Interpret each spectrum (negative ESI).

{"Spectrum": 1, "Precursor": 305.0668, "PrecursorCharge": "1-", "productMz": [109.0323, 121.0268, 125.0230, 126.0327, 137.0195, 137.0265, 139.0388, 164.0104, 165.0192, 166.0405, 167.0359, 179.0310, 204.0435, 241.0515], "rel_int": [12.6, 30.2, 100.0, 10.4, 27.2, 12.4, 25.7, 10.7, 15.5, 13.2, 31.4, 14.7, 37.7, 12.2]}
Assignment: Level 3: C15H14O7 | [M-H]- | Epigallocatechin or isomer | Oc1cc(O)c2c(c1)OC(c1cc(O)c(O)c(O)c1)C(O)C2. (Phenylpropanoids and polyketides / Flavonoids). tR 0.2 min. CE 20.
Peak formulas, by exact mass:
  125.0230 = C6H5O3-
  139.0388 = C7H7O3-
  165.0192 = C8H5O4-
  167.0359 = C8H7O4-

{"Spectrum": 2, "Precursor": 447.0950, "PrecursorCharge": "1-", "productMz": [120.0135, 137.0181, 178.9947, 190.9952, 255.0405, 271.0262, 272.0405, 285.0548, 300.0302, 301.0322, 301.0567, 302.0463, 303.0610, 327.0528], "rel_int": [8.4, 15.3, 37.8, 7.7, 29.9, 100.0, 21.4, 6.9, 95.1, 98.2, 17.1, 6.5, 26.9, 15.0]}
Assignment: C21H20O11, [M-H]-: quercitrin or an isomer (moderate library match). CC1OC(Oc2c(-c3ccc(O)c(O)c3)oc3cc(O)cc(O)c3c2=O)C(O)C(O)C1O. Compound class: Phenylpropanoids and polyketides > Flavonoids. tR 0.4 min. CE 20.
Peak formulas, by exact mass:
  301.0322 = C15H9O7-

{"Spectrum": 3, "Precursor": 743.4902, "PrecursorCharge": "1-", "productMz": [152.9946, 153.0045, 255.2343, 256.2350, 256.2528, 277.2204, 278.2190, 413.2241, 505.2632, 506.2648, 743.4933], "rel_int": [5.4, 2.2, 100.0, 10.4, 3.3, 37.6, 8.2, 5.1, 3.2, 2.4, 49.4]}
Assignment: PG 16:0_18:3, C40H73O10P, [M-H]-; phosphatidylglycerol (or its isomer BMP) by its class-specific fragments. Chain lengths come from the fragments; sn-positions and double-bond positions are open. tR 3.6 min. CE 20.
Peak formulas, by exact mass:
  152.9946 = C3H6O5P-
  255.2343 = C16H31O2-
  277.2204 = C18H29O2-
  743.4933 = precursor

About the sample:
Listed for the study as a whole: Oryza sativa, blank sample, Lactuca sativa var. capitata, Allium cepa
Mass spectrometer: Waters Xevo G2 Q-Tof
Run details: organism: Laurus nobilis; tissue: leaf
Title: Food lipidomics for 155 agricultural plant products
